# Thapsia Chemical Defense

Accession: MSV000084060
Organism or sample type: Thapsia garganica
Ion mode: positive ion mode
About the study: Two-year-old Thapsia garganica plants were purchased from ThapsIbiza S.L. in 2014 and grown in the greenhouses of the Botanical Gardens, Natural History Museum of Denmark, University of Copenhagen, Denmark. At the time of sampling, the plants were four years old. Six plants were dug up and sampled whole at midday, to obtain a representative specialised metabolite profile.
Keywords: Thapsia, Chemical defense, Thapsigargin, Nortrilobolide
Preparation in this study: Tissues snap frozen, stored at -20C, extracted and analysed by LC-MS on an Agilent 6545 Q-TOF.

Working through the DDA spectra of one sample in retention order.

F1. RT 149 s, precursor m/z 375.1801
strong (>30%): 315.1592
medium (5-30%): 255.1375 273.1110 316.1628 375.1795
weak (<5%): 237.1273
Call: C21H27O6+; most likely C21H26O6 as [M+H]+. No structure assigned. (p = 0.92).
Peak formulas, by exact mass: 255.1375 = C17H19O2+; 273.1110 = C16H17O4+; 315.1592 = C19H23O4+ loss of C2H4O2; 375.1795 = C21H27O6+ precursor

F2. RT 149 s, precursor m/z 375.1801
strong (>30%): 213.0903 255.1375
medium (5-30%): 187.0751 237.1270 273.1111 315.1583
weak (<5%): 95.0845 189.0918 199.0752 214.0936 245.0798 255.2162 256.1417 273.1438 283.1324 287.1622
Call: C21H27O6+; most likely C21H26O6 as [M+H]+. No structure assigned. (p = 0.96).
Peak formulas, by exact mass: 187.0751 = C12H11O2+; 213.0903 = C14H13O2+; 237.1270 = C17H17O+; 255.1375 = C17H19O2+; 273.1111 = C16H17O4+; 315.1583 = C19H23O4+ loss of C2H4O2

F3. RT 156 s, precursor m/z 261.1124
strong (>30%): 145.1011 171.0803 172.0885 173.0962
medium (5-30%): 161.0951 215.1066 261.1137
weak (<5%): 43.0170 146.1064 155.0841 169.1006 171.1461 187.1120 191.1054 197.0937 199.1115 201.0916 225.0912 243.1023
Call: Composition C15H17O4+; not identified further. May be an in-source fragment. (p = 1.00).
Peak formulas, by exact mass: 43.0170 = C2H3O+; 145.1011 = C11H13+; 161.0951 = C11H13O+; 171.0803 = C12H11O+ loss of C3H6O3; 172.0885 = C12H12O+•; 173.0962 = C12H13O+ loss of C3H4O3; 215.1066 = C14H15O2+ loss of CH2O2; 261.1137 = C15H17O4+ precursor

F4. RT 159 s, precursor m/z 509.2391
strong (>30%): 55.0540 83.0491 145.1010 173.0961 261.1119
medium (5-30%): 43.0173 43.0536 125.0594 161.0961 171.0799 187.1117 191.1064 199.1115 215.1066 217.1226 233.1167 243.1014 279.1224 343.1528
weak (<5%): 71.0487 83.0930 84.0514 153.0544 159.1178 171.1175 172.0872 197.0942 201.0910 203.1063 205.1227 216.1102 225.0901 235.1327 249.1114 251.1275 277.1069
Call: [M+H]+ of C26H36O10. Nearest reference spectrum Nortrilobolide, CC=C(C)C(=O)OC1CC2C(=C1C)C1OC(=O)C(C)(O)C1(O)C(OC(=O)CCC)CC2(C)OC(C)=O; the fit is partial, so an isomer is as likely. Compound class: Carboxylic acids and derivatives.
Peak formulas, by exact mass: 83.0491 = C5H7O+; 125.0594 = C7H9O2+; 145.1010 = C11H13+; 161.0961 = C11H13O+; 171.0799 = C12H11O+; 173.0961 = C12H13O+; 187.1117 = C13H15O+; 191.1064 = C12H15O2+; 197.0942 = C14H13O+; 199.1115 = C14H15O+; 201.0910 = C13H13O2+; 215.1066 = C14H15O2+; 217.1226 = C14H17O2+; 225.0901 = C15H13O2+; 233.1167 = C14H17O3+; 235.1327 = C14H19O3+; 243.1014 = C15H15O3+; 251.1275 = C14H19O4+; 261.1119 = C15H17O4+; 279.1224 = C15H19O5+; 343.1528 = C20H23O5+

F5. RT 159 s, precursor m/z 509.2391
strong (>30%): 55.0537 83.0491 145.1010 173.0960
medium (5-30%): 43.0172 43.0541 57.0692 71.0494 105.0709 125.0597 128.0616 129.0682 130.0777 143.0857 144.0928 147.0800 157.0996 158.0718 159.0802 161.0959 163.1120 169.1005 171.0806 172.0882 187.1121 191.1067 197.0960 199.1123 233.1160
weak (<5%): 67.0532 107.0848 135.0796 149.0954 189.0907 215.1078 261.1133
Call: Tentative: Nortrilobolide (C26H36O10, [M+H]+), C12(O)C(OC(=O)CCC)CC(C)(OC(C)=O)C3CC(OC(=O)C(C)=CC)C(C)=C3C1OC(=O)C2(C)O, or a close isomer.
Peak formulas, by exact mass: 83.0491 = C5H7O+; 125.0597 = C7H9O2+; 130.0777 = C10H10+•; 143.0857 = C11H11+; 145.1010 = C11H13+; 147.0800 = C10H11O+; 149.0954 = C10H13O+; 157.0996 = C12H13+; 158.0718 = C11H10O+•; 159.0802 = C11H11O+; 161.0959 = C11H13O+; 169.1005 = C13H13+; 171.0806 = C12H11O+; 173.0960 = C12H13O+; 189.0907 = C12H13O2+; 191.1067 = C12H15O2+; 197.0960 = C14H13O+; 233.1160 = C14H17O3+

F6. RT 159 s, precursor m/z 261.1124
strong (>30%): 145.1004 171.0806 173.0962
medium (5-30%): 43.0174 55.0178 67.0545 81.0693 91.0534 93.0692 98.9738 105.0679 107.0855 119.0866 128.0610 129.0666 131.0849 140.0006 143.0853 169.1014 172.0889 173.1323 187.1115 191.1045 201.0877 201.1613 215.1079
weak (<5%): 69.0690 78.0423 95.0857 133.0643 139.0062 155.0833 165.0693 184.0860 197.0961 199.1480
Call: Composition C15H17O4+; not identified further. May be an in-source fragment. (p = 1.00).
Peak formulas, by exact mass: 43.0174 = C2H3O+; 55.0178 = C3H3O+; 67.0545 = C5H7+; 69.0690 = C5H9+; 81.0693 = C6H9+; 91.0534 = C7H7+; 93.0692 = C7H9+; 95.0857 = C7H11+; 107.0855 = C8H11+; 128.0610 = C10H8+•; 131.0849 = C10H11+; 133.0643 = C9H9O+; 143.0853 = C11H11+; 145.1004 = C11H13+; 169.1014 = C13H13+ loss of C2H4O4; 171.0806 = C12H11O+ loss of C3H6O3; 173.0962 = C12H13O+ loss of C3H4O3; 173.1323 = C13H17+ loss of C2O4; 187.1115 = C13H15O+ loss of C2H2O3

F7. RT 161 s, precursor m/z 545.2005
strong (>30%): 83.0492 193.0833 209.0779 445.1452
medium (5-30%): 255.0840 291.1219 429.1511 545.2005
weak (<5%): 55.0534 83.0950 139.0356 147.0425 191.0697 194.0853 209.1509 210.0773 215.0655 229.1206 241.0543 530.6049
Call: C26H34NaO11+; most likely C26H34O11 as [M+Na]+. No structure assigned. Class: Benzodioxoles. (p = 0.97).
Candidates for C26H34O11 [M+Na]+, with the chance of each: CC=C(C)C(=O)OC(c1cc(OC)c2c(c1)OCO2)C(C)OC(=O)C(C)(O)C(C)OC(=O)C1(C)OC1C 43%; COc1cc(C(OC(=O)C(C)(O)C(C)OC(=O)C=C(C)C)C(C)OC(=O)C2(C)OC2C)cc2c1OCO2 6%; CC=C(C)C(=O)OC(C)C(C)(O)C(=O)OC(c1cc(OC)c2c(c1)OCO2)C(C)OC(=O)C1(C)OC1C 5%; not listed 46%
Peak formulas, by exact mass: 83.0492 = C5H7O+; 139.0356 = C5H8NaO3+; 147.0425 = C9H7O2+; 193.0833 = C9H14NaO3+; 209.0779 = C9H14NaO4+; 241.0543 = C7H13O9+; 291.1219 = C16H19O5+; 545.2005 = C26H34NaO11+ precursor

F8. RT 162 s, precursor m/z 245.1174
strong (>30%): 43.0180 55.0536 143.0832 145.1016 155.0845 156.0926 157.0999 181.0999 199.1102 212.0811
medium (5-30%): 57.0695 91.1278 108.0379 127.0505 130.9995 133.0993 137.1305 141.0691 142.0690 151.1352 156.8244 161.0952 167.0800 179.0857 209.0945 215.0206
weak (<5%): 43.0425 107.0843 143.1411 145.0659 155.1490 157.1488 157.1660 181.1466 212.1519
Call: Composition C15H17O3+; not identified further. (p = 0.99).
Peak formulas, by exact mass: 43.0180 = C2H3O+; 55.0536 = C4H7+; 57.0695 = C4H9+; 141.0691 = C11H9+; 155.0845 = C12H11+ loss of C3H6O3; 156.0926 = C12H12+•; 157.0999 = C12H13+ loss of C3H4O3; 161.0952 = C11H13O+ loss of C4H4O2; 179.0857 = C14H11+ loss of CH6O3; 181.0999 = C14H13+ loss of CH2O2 + H2O; 199.1102 = C14H15O+ loss of CH2O2; 209.0945 = C15H13O+ loss of 2 H2O; 212.0811 = C14H12O2+•

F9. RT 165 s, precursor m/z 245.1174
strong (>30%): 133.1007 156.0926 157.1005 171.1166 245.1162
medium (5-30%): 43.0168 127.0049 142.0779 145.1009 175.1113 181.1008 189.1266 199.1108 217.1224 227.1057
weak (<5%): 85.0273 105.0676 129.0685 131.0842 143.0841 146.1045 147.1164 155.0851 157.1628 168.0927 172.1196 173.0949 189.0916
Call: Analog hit: 3-hydroxy-3,5a,9-trimethyl-3a,4,5,9b-tetrahydrobenzo[g][1]benzofuran-2,8-dione | CC1=C2C3OC(=O)C(C)(O)C3CCC2(C)C=CC1=O | [M+H]+ | delta -18.0106 | -H2O. That gives C15H17O3+. Treat the relationship as a lead only.
Peak formulas, by exact mass: 129.0685 = C10H9+; 131.0842 = C10H11+; 142.0779 = C11H10+•; 145.1009 = C11H13+; 147.1164 = C11H15+ loss of C4H2O3; 155.0851 = C12H11+ loss of C3H6O3; 156.0926 = C12H12+•; 157.1005 = C12H13+ loss of C3H4O3; 171.1166 = C13H15+ loss of C2H2O3; 173.0949 = C12H13O+ loss of C3H4O2; 175.1113 = C12H15O+ loss of C3H2O2; 181.1008 = C14H13+ loss of CH2O2 + H2O; 189.1266 = C13H17O+ loss of C2O2; 199.1108 = C14H15O+ loss of CH2O2; 217.1224 = C14H17O2+ loss of CO; 227.1057 = C15H15O2+ loss of H2O; 245.1162 = C15H17O3+ precursor

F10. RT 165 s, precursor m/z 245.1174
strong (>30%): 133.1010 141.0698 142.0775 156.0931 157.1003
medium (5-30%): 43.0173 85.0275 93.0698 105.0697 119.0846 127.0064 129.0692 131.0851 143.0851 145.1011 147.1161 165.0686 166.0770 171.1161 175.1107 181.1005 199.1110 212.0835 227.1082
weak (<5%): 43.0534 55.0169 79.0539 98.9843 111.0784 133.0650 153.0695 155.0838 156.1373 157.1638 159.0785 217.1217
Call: Composition C15H17O3+; not identified further. (p = 1.00).
Peak formulas, by exact mass: 43.0173 = C2H3O+; 43.0534 = C3H7+; 55.0169 = C3H3O+; 85.0275 = C4H5O2+; 93.0698 = C7H9+; 105.0697 = C8H9+; 119.0846 = C9H11+; 129.0692 = C10H9+; 131.0851 = C10H11+; 133.1010 = C10H13+; 141.0698 = C11H9+; 142.0775 = C11H10+•; 143.0851 = C11H11+; 145.1011 = C11H13+; 147.1161 = C11H15+ loss of C4H2O3; 155.0838 = C12H11+ loss of C3H6O3; 156.0931 = C12H12+•; 157.1003 = C12H13+ loss of C3H4O3; 165.0686 = C13H9+ loss of C2H8O3; 171.1161 = C13H15+ loss of C2H2O3; 175.1107 = C12H15O+ loss of C3H2O2; 181.1005 = C14H13+ loss of CH2O2 + H2O; 199.1110 = C14H15O+ loss of CH2O2; 217.1217 = C14H17O2+ loss of CO

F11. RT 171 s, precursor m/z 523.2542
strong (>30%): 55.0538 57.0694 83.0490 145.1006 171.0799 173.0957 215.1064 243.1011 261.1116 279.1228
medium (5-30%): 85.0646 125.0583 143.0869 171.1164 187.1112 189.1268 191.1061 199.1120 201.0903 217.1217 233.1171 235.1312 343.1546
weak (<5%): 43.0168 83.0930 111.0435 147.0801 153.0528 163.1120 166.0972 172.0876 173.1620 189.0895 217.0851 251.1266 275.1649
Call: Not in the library, but it fragments like Nortrilobolide (CC=C(C)C(=O)OC1CC2C(=C1C)C1OC(=O)C(C)(O)C1(O)C(OC(=O)CCC)CC2(C)OC(C)=O) offset by +14.0157 = +CH2. Ion C27H39O10+, neutral C27H38O10. Treat the relationship as a lead only.
Peak formulas, by exact mass: 83.0490 = C5H7O+; 125.0583 = C7H9O2+; 145.1006 = C11H13+; 147.0801 = C10H11O+; 163.1120 = C11H15O+; 171.0799 = C12H11O+; 171.1164 = C13H15+; 173.0957 = C12H13O+; 187.1112 = C13H15O+; 189.0895 = C12H13O2+; 191.1061 = C12H15O2+; 199.1120 = C14H15O+; 201.0903 = C13H13O2+; 215.1064 = C14H15O2+; 217.1217 = C14H17O2+; 233.1171 = C14H17O3+; 235.1312 = C14H19O3+; 243.1011 = C15H15O3+; 251.1266 = C14H19O4+; 261.1116 = C15H17O4+; 279.1228 = C15H19O5+

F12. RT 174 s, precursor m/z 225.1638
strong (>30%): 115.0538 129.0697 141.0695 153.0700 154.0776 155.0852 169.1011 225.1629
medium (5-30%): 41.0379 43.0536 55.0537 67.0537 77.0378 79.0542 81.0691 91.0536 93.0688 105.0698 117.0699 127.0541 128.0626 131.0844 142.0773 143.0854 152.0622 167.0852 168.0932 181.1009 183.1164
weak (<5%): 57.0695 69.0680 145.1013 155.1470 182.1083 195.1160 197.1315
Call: Composition C17H21+; not identified further. (p = 1.00).
Peak formulas, by exact mass: 41.0379 = C3H5+; 43.0536 = C3H7+; 55.0537 = C4H7+; 67.0537 = C5H7+; 77.0378 = C6H5+; 79.0542 = C6H7+; 81.0691 = C6H9+; 91.0536 = C7H7+; 93.0688 = C7H9+; 105.0698 = C8H9+; 115.0538 = C9H7+; 117.0699 = C9H9+; 127.0541 = C10H7+ loss of C7H14; 129.0697 = C10H9+ loss of C7H12; 131.0844 = C10H11+ loss of C7H10; 141.0695 = C11H9+ loss of C6H12; 142.0773 = C11H10+•; 143.0854 = C11H11+ loss of C6H10; 145.1013 = C11H13+ loss of C6H8; 153.0700 = C12H9+ loss of C5H12; 154.0776 = C12H10+•; 155.0852 = C12H11+ loss of C5H10; 167.0852 = C13H11+ loss of C4H10; 169.1011 = C13H13+ loss of C4H8; 181.1009 = C14H13+ loss of C3H8; 183.1164 = C14H15+ loss of C3H6; 195.1160 = C15H15+ loss of C2H6; 225.1629 = C17H21+ precursor

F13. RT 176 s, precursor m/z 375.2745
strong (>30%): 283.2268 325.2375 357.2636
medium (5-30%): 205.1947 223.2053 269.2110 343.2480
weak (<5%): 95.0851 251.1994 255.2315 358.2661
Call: C20H39O6+; most likely C20H38O6 as [M+H]+. No structure assigned. Class: Glycerolipids. (p = 0.95).
Candidates for C20H38O6 [M+H]+, with the chance of each: COC(=O)CCCCCCCCCCCCCCC(=O)OCC(O)CO (in silico) 20%; not listed 80%
Peak formulas, by exact mass: 205.1947 = C15H25+; 223.2053 = C15H27O+; 269.2110 = C16H29O3+; 283.2268 = C17H31O3+ loss of C3H8O3; 325.2375 = C19H33O4+ loss of CH6O2; 343.2480 = C19H35O5+ loss of CH4O; 357.2636 = C20H37O5+ loss of H2O

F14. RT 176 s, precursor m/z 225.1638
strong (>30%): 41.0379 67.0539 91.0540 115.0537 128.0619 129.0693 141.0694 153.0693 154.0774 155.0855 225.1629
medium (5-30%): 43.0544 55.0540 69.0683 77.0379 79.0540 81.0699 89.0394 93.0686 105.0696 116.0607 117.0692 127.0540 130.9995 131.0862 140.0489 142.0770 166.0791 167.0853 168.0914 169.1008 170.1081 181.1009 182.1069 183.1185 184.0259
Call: Composition C17H21+; not identified further. (p = 1.00).
Peak formulas, by exact mass: 41.0379 = C3H5+; 43.0544 = C3H7+; 55.0540 = C4H7+; 67.0539 = C5H7+; 77.0379 = C6H5+; 79.0540 = C6H7+; 81.0699 = C6H9+; 91.0540 = C7H7+; 93.0686 = C7H9+; 105.0696 = C8H9+; 115.0537 = C9H7+; 117.0692 = C9H9+; 127.0540 = C10H7+ loss of C7H14; 128.0619 = C10H8+•; 129.0693 = C10H9+ loss of C7H12; 141.0694 = C11H9+ loss of C6H12; 142.0770 = C11H10+•; 153.0693 = C12H9+ loss of C5H12; 154.0774 = C12H10+•; 155.0855 = C12H11+ loss of C5H10; 167.0853 = C13H11+ loss of C4H10; 169.1008 = C13H13+ loss of C4H8; 181.1009 = C14H13+ loss of C3H8; 225.1629 = C17H21+ precursor

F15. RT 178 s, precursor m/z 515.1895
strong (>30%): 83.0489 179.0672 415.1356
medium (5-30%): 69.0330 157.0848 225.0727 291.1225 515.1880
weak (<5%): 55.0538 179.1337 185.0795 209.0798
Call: C25H32NaO10+; most likely C25H32O10 as [M+Na]+. No structure assigned. Class: Benzodioxoles. (p = 0.99).
Peak formulas, by exact mass: 55.0538 = C4H7+; 69.0330 = C4H5O+; 83.0489 = C5H7O+; 157.0848 = C8H13O3+; 179.0672 = C8H12NaO3+; 225.0727 = C9H14NaO5+; 291.1225 = C16H19O5+; 515.1880 = C25H32NaO10+ precursor

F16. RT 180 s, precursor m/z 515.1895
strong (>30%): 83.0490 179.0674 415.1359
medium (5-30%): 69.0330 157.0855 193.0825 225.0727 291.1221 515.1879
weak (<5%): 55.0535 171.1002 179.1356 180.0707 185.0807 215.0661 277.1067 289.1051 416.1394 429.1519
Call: C25H32NaO10+; most likely C25H32O10 as [M+Na]+. No structure assigned. Class: Benzodioxoles. (p = 0.99).
Peak formulas, by exact mass: 55.0535 = C4H7+; 69.0330 = C4H5O+; 83.0490 = C5H7O+; 157.0855 = C8H13O3+; 179.0674 = C8H12NaO3+; 193.0825 = C9H14NaO3+; 225.0727 = C9H14NaO5+; 277.1067 = C15H17O5+; 291.1221 = C16H19O5+; 515.1879 = C25H32NaO10+ precursor

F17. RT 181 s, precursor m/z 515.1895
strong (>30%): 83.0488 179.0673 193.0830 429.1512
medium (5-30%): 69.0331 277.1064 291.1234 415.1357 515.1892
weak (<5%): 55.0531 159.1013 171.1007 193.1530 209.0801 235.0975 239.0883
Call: C25H32NaO10+; most likely C25H32O10 as [M+Na]+. No structure assigned. (p = 0.96).
Peak formulas, by exact mass: 55.0531 = C4H7+; 69.0331 = C4H5O+; 83.0488 = C5H7O+; 179.0673 = C8H12NaO3+; 193.0830 = C9H14NaO3+; 239.0883 = C10H16NaO5+; 277.1064 = C15H17O5+; 515.1892 = C25H32NaO10+ precursor

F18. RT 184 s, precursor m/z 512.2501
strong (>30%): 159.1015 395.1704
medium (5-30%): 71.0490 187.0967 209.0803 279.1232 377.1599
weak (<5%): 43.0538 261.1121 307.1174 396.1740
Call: Composition C25H38NO10+; not identified further. Class: Benzodioxoles. (p = 0.97).
Peak formulas, by exact mass: 71.0490 = C4H7O+; 159.1015 = C8H15O3+; 187.0967 = C9H15O4+; 209.0803 = C11H13O4+; 261.1121 = C15H17O4+; 279.1232 = C18H17NO2+•
